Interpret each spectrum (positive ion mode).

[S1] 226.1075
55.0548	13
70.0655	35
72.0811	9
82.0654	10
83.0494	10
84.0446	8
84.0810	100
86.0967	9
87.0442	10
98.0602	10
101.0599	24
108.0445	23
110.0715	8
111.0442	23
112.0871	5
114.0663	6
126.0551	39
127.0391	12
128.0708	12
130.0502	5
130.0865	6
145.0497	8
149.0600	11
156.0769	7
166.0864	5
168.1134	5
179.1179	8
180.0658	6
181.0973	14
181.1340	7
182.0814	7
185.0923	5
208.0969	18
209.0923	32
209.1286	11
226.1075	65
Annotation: C11H16NO4+; most likely C11H15NO4 as [M+H]+. No structure assigned. RT = 0.4 min.
Peak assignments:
  55.0548 C4H7+ (C7H9NO4 lost)
  70.0655 C4H8N+ (C7H8O4 lost)
  72.0811 C4H10N+ (C7H6O4 lost)
  82.0654 C5H8N+ (C6H8O4 lost)
  83.0494 C5H7O+ (C6H9NO3 lost)
  84.0446 C4H6NO+ (C7H10O3 lost)
  84.0810 C5H10N+ (C6H6O4 lost)
  86.0967 C5H12N+ (C6H4O4 lost)
  87.0442 C4H7O2+ (C7H9NO2 lost)
  98.0602 C5H8NO+ (C6H8O3 lost)
  101.0599 C5H9O2+ (C6H7NO2 lost)
  108.0445 C6H6NO+ (C5H10O3 lost)
  111.0442 C6H7O2+ (C5H9NO2 lost)
  126.0551 C6H8NO2+ (C5H8O2 lost)
  127.0391 C6H7O3+ (C5H9NO lost)
  128.0708 C6H10NO2+ (C5H6O2 lost)
  130.0502 C5H8NO3+ (C6H8O lost)
  130.0865 C6H12NO2+ (C5H4O2 lost)
  145.0497 C6H9O4+ (C5H7N lost)
  149.0600 C9H9O2+ (C2H7NO2 lost)
  166.0864 C9H12NO2+ (C2H4O2 lost)
  180.0658 C9H10NO3+ (C2H6O lost)
  182.0814 C9H12NO3+ (C2H4O lost)
  208.0969 C11H14NO3+ (H2O lost)
  226.1075 C11H16NO4+ precursor

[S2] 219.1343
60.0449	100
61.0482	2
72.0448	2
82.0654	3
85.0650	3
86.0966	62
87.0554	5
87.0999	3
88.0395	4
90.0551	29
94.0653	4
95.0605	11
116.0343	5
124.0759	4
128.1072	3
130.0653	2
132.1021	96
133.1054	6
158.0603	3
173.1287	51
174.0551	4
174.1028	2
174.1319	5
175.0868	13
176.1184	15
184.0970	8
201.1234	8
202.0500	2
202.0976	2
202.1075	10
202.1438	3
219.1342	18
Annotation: C9H18N2O4, seen as [M+H]+. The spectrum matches Serylleucine, CC(C)CC(NC(=O)C(N)CO)C(=O)O (MSI level 2). The spectrum does not separate it from Ser-Ile (CCC(C)C(NC(=O)C(N)CO)C(=O)O). (Organic acids and derivatives > Carboxylic acids and derivatives). RT = 0.5 min.
Peak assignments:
  60.0449 C2H6NO+ (C7H13NO3 lost)
  86.0966 C5H12N+ (C4H7NO4 lost)
  87.0554 C3H7N2O+ (C6H12O3 lost)
  90.0551 C3H8NO2+ (C6H11NO2 lost)
  128.1072 C7H14NO+ (C2H5NO3 lost)
  132.1021 C6H14NO2+ (C3H5NO2 lost)
  173.1287 C8H17N2O2+ (CH2O2 lost)
  184.0970 C9H14NO3+ (H2O + NH3 lost)
  201.1234 C9H17N2O3+ (H2O lost)
  202.1075 C9H16NO4+ (NH3 lost)
  219.1342 C9H19N2O4+ precursor

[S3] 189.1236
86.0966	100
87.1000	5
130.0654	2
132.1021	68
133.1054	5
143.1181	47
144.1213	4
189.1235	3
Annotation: C8H17N2O3+; most likely C8H16N2O3 as [M+H]+. No structure assigned. Likely class: Carboxylic acids and derivatives. RT = 0.6 min.
Chance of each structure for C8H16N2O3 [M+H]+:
  Gly-Ile, CCC(C)C(NC(=O)CN)C(=O)O (15%)
  Gly-Leu, CC(C)CC(NC(=O)CN)C(=O)O (12%)
  something else (73%)
Peak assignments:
  86.0966 C5H12N+ (C3H5NO3 lost)
  132.1021 C6H14NO2+ (C2H3NO lost)
  143.1181 C7H15N2O+ (CH2O2 lost)
  189.1235 C8H17N2O3+ precursor

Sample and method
Organism or sample type: Mus musculus
Mass spectrometer: Q Exactive
Preparation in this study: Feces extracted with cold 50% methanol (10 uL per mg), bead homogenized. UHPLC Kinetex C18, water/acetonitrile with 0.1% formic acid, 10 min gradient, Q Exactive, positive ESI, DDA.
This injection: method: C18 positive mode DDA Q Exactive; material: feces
Study: Maternal Infant Mouse Antibiotics
